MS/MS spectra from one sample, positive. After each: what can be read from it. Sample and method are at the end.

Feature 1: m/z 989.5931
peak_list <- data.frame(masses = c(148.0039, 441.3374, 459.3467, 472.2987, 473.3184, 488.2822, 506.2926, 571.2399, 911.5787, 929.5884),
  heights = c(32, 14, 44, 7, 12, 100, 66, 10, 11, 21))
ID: Composition C52H90N2NaO10S2+; not identified further. RT = 9.1 min.
Assigned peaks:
  m/z 459.3467 C29H47O4+
  m/z 571.2399 C28H43O8S2+
  m/z 911.5787 C50H84N2NaO9S+ loss of C2H6OS
  m/z 929.5884 C50H86N2NaO10S+ loss of C2H4S

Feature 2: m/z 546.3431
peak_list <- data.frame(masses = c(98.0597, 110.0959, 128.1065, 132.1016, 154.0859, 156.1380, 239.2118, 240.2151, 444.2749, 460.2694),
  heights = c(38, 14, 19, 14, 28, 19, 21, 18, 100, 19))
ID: Composition C31H48NO7+; not identified further. RT = 9.1 min.
Assigned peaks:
  m/z 98.0597 C5H8NO+
  m/z 110.0959 C7H12N+
  m/z 128.1065 C7H14NO+
  m/z 132.1016 C6H14NO2+
  m/z 154.0859 C8H12NO2+
  m/z 156.1380 C9H18NO+
  m/z 444.2749 C26H38NO5+ loss of C5H10O2
  m/z 460.2694 C26H38NO6+ loss of C5H10O

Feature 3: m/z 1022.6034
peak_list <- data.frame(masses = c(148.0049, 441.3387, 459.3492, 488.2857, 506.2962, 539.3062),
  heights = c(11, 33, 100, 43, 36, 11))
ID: No annotation. RT = 9.1 min

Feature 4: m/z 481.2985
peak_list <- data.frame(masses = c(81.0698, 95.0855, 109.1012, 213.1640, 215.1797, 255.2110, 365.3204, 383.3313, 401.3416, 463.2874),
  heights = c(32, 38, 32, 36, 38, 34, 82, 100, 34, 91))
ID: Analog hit: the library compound | CC(CCCC(C)(O)COS(=O)(=O)O)C1CCC2C3C(O)CC4CC(O)CCC4(C)C3CC(O)C12C | [M+H-2H2O]+ | delta -15.9949 | -O. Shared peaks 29, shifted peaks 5. Ion formula C27H45O5S+. Treat the relationship as a lead only. RT = 9.1 min.
Assigned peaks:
  m/z 109.1012 C8H13+
  m/z 213.1640 C16H21+
  m/z 215.1797 C16H23+
  m/z 255.2110 C19H27+
  m/z 383.3313 C27H43O+ loss of H2O4S
  m/z 401.3416 C27H45O2+ loss of SO3
  m/z 463.2874 C27H43O4S+ loss of H2O

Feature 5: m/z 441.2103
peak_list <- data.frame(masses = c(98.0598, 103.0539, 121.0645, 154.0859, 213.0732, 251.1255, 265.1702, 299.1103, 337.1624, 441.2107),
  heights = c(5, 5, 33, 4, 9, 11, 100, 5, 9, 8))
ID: No annotation. RT = 9.2 min

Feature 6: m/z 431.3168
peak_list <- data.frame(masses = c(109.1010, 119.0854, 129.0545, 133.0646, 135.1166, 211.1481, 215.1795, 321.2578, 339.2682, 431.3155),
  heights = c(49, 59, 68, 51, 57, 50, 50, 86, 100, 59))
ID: Composition C27H43O4+; not identified further. Class: Steroids and steroid derivatives. RT = 9.2 min.
Ranked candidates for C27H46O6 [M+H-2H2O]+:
  CC(CCC(=O)OCC(O)CO)C1CCC2C3CCC4CC(O)CCC4(C)C3CC(O)C12C (in silico) 0.07
  CC(CCC(=O)OCC(O)CO)C1CCC2C3C(O)CC4CC(O)CCC4(C)C3CCC12C (in silico) 0.04
  none of these 0.89
Assigned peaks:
  m/z 109.1010 C8H13+
  m/z 119.0854 C9H11+
  m/z 129.0545 C6H9O3+
  m/z 133.0646 C9H9O+
  m/z 135.1166 C10H15+
  m/z 211.1481 C16H19+
  m/z 215.1795 C16H23+
  m/z 321.2578 C24H33+ loss of C3H10O4
  m/z 339.2682 C24H35O+ loss of C3H8O3
  m/z 431.3155 C27H43O4+ (precursor)

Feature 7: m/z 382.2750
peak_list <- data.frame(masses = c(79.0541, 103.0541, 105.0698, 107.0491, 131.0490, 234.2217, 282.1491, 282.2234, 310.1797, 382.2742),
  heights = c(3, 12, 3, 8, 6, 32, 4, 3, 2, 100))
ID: Composition C25H36NO2+; not identified further. RT = 9.2 min.
Assigned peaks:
  m/z 79.0541 C6H7+
  m/z 103.0541 C8H7+
  m/z 105.0698 C8H9+
  m/z 107.0491 C7H7O+
  m/z 131.0490 C9H7O+
  m/z 234.2217 C16H28N+ loss of C9H8O2
  m/z 282.1491 C18H20NO2+ loss of C7H16
  m/z 310.1797 C20H24NO2+ loss of C5H12
  m/z 382.2742 C25H36NO2+ (precursor)

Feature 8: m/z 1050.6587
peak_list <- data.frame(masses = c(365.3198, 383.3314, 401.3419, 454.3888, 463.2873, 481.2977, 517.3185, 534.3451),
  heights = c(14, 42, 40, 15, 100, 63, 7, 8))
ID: Ion C54H100NO14S2+, likely [2M+NH4]+ of C27H48O7S; structure open. This ion alone may not settle the call. RT = 9.2 min.
Assigned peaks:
  m/z 365.3198 C27H41+
  m/z 383.3314 C27H43O+
  m/z 401.3419 C27H45O2+
  m/z 454.3888 C27H52NO4+
  m/z 463.2873 C27H43O4S+

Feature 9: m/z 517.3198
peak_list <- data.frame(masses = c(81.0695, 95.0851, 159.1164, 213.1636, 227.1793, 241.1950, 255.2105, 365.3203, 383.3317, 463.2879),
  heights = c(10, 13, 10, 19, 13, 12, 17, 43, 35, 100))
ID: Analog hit: 5beta-Cholestane-3alpha,7alpha,12alpha,26-tetrol | CC(CO)CCCC(C)C1CCC2C3C(O)CC4CC(O)CCC4(C)C3CC(O)C12C | [M+H]+ | delta +79.9568 | +O3S. (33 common, 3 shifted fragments) So [M+H]+ of C27H48O7S. The formula is firmer than the structure. RT = 9.2 min.
Assigned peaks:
  m/z 95.0851 C7H11+
  m/z 159.1164 C12H15+
  m/z 213.1636 C16H21+
  m/z 227.1793 C17H23+
  m/z 241.1950 C18H25+
  m/z 255.2105 C19H27+
  m/z 463.2879 C27H43O4S+ loss of 3 H2O

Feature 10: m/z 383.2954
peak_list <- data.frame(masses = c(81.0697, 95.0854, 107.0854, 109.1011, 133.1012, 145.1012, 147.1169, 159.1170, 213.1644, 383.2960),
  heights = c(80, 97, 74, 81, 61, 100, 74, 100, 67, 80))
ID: Composition C26H39O2+; not identified further. Class: Steroids and steroid derivatives. RT = 9.2 min.
Assigned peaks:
  m/z 81.0697 C6H9+
  m/z 95.0854 C7H11+
  m/z 107.0854 C8H11+
  m/z 109.1011 C8H13+
  m/z 133.1012 C10H13+
  m/z 145.1012 C11H13+
  m/z 147.1169 C11H15+
  m/z 159.1170 C12H15+
  m/z 213.1644 C16H21+ loss of C10H18O2
  m/z 383.2960 C26H39O2+ (precursor)

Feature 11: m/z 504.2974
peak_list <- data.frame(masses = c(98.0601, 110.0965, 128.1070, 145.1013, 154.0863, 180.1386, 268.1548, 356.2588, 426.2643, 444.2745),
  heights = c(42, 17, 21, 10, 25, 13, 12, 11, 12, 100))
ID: Ion C28H42NO7+, likely [M+H]+ of C28H41NO7; structure open. RT = 9.3 min.
Ranked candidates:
  CC(=O)OC(C)C=CC(=O)NC1CC(C)C(CC=C(C)C=CC2OC3(CC3)CC3(CO3)C2O)OC1C as [M+H]+ 0.18
  Spliceostatin B, C=C1CC(C=CC(C)=CCC2OC(C)C(NC(=O)C=CC(C)OC(C)=O)CC2C)OC(CC(=O)O)C1 as [M+H]+ 0.09
  COC1(C)CC2(CO2)C(O)C(C=CC(C)=CCC2OC(C)C(NC(=O)C=CC(C)OC(C)=O)CC2C)O1 as [M+H-H2O]+ 0.03
  none of these 0.70
Assigned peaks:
  m/z 98.0601 C5H8NO+
  m/z 110.0965 C7H12N+
  m/z 128.1070 C7H14NO+
  m/z 145.1013 C11H13+
  m/z 154.0863 C8H12NO2+
  m/z 180.1386 C11H18NO+
  m/z 268.1548 C14H22NO4+
  m/z 356.2588 C23H34NO2+ loss of C5H8O5
  m/z 426.2643 C26H36NO4+ loss of C2H6O3
  m/z 444.2745 C26H38NO5+ loss of C2H4O2

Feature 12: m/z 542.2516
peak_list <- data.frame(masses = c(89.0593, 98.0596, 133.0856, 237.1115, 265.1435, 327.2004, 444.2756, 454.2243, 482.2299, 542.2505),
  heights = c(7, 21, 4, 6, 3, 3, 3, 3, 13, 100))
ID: Composition C28H41KNO7+; not identified further. This ion alone may not settle the call. RT = 9.3 min.
Assigned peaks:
  m/z 98.0596 C5H8NO+
  m/z 237.1115 C13H17O4+
  m/z 265.1435 C15H21O4+
  m/z 444.2756 C26H38NO5+ loss of C2H3KO2
  m/z 482.2299 C26H37KNO5+ loss of C2H4O2
  m/z 542.2505 C28H41KNO7+ (precursor)

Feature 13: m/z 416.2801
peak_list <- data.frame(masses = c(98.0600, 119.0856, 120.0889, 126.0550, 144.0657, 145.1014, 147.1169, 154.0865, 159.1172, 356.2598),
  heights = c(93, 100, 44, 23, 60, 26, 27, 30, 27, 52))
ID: Best ion formula, uncertain: C25H38NO4+. RT = 9.3 min.
Assigned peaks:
  m/z 98.0600 C5H8NO+
  m/z 119.0856 C9H11+
  m/z 126.0550 C6H8NO2+
  m/z 144.0657 C6H10NO3+
  m/z 145.1014 C11H13+
  m/z 147.1169 C11H15+
  m/z 154.0865 C8H12NO2+
  m/z 159.1172 C12H15+
  m/z 356.2598 C23H34NO2+ loss of C2H4O2

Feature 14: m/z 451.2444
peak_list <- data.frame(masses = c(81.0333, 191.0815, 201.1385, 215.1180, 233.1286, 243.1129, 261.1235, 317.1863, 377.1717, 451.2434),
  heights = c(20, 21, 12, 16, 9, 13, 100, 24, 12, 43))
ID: Composition C23H35N2O7+; not identified further. RT = 9.3 min.
Assigned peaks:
  m/z 81.0333 C5H5O+
  m/z 191.0815 C10H11N2O2+
  m/z 201.1385 C13H17N2+
  m/z 215.1180 C13H15N2O+
  m/z 233.1286 C13H17N2O2+
  m/z 243.1129 C14H15N2O2+
  m/z 261.1235 C14H17N2O3+ loss of C9H18O4
  m/z 317.1863 C18H25N2O3+ loss of C5H10O4
  m/z 377.1717 C19H25N2O6+ loss of C4H10O
  m/z 451.2434 C23H35N2O7+ (precursor)

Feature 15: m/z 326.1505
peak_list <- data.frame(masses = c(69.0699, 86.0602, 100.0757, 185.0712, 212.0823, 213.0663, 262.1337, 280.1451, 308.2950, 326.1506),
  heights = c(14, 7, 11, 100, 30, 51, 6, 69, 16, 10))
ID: Ion C18H20N3O3+, likely [M+H]+ of C18H19N3O3; structure open. RT = 9.3 min.
Assigned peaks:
  m/z 69.0699 C5H9+
  m/z 86.0602 C4H8NO+
  m/z 100.0757 C5H10NO+
  m/z 185.0712 C11H9N2O+ loss of C7H11NO2
  m/z 212.0823 C12H10N3O+ loss of C6H10O2
  m/z 213.0663 C12H9N2O2+ loss of C6H11NO
  m/z 262.1337 C17H16N3+ loss of CH2O2 + H2O
  m/z 280.1451 C17H18N3O+ loss of CH2O2
  m/z 326.1506 C18H20N3O3+ (precursor)

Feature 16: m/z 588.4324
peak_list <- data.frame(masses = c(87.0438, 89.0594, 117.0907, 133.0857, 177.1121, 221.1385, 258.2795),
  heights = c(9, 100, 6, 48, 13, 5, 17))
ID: Ion C28H62NO11+, likely [M+NH4]+ of C28H58O11; structure open. RT = 9.4 min.
Ranked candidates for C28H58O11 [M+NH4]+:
  CCCCCCCCOCCOCCOCCOCCOCCOCCOCCOCCOCCOCCO 0.35
  CCCCC(CC)COCCOCCOCCOCCOCCOCCOCCOCCOCCOCCO 0.07
  none of these 0.58
Assigned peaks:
  m/z 87.0438 C4H7O2+
  m/z 89.0594 C4H9O2+
  m/z 117.0907 C6H13O2+
  m/z 133.0857 C6H13O3+
  m/z 177.1121 C8H17O4+
  m/z 221.1385 C10H21O5+
  m/z 258.2795 C16H36NO+

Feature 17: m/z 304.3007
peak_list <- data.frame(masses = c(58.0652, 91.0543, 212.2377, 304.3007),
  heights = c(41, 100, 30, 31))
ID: Benzododecinium, CCCCCCCCCCCC[N+](C)(C)Cc1ccccc1 or a close isomer (C21H38N, [M]+). RT = 9.4 min.
Ranked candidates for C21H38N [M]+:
  Benzododecinium, CCCCCCCCCCCC[N+](C)(C)Cc1ccccc1 0.97
  none of these 0.03
Assigned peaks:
  m/z 58.0652 C3H8N+
  m/z 91.0543 C7H7+
  m/z 212.2377 C14H30N+ loss of C7H8
  m/z 304.3007 C21H38N+ (precursor)

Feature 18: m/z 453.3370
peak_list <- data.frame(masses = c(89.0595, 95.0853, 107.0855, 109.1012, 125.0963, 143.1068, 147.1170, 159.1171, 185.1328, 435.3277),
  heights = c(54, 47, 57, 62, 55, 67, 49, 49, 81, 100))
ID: Composition C30H45O3+; not identified further. RT = 9.4 min.
Assigned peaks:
  m/z 95.0853 C7H11+
  m/z 107.0855 C8H11+
  m/z 109.1012 C8H13+
  m/z 125.0963 C8H13O+
  m/z 143.1068 C8H15O2+
  m/z 147.1170 C11H15+
  m/z 159.1171 C12H15+
  m/z 185.1328 C14H17+
  m/z 435.3277 C30H43O2+ loss of H2O

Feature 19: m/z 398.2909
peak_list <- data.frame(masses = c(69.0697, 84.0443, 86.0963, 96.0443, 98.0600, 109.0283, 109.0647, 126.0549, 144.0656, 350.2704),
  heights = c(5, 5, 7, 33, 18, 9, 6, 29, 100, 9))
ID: Composition C22H40NO5+; not identified further. RT = 9.4 min.
Assigned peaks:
  m/z 69.0697 C5H9+
  m/z 84.0443 C4H6NO+
  m/z 86.0963 C5H12N+
  m/z 96.0443 C5H6NO+
  m/z 98.0600 C5H8NO+
  m/z 109.0283 C6H5O2+
  m/z 109.0647 C7H9O+
  m/z 126.0549 C6H8NO2+
  m/z 144.0656 C6H10NO3+
  m/z 350.2704 C21H36NO3+ loss of CH4O2

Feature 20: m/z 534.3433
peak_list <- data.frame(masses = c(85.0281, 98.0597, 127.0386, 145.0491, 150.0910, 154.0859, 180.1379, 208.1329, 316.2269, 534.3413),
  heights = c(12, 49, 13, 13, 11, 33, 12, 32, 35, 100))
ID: Composition C30H48NO7+; not identified further. RT = 9.4 min.
Assigned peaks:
  m/z 85.0281 C4H5O2+
  m/z 98.0597 C5H8NO+
  m/z 127.0386 C6H7O3+
  m/z 145.0491 C6H9O4+
  m/z 150.0910 C9H12NO+
  m/z 154.0859 C8H12NO2+
  m/z 180.1379 C11H18NO+
  m/z 208.1329 C12H18NO2+
  m/z 316.2269 C20H30NO2+
  m/z 534.3413 C30H48NO7+ (precursor)

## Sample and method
Organism: Burkholderia
Acquired on: Orbitrap ID-X
Study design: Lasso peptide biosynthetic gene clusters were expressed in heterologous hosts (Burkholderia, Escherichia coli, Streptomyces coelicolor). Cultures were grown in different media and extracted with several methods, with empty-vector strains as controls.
Method: Orbitrap ID-X LC-MS/MS
Extract: butanol
Medium: 2S4G
Title: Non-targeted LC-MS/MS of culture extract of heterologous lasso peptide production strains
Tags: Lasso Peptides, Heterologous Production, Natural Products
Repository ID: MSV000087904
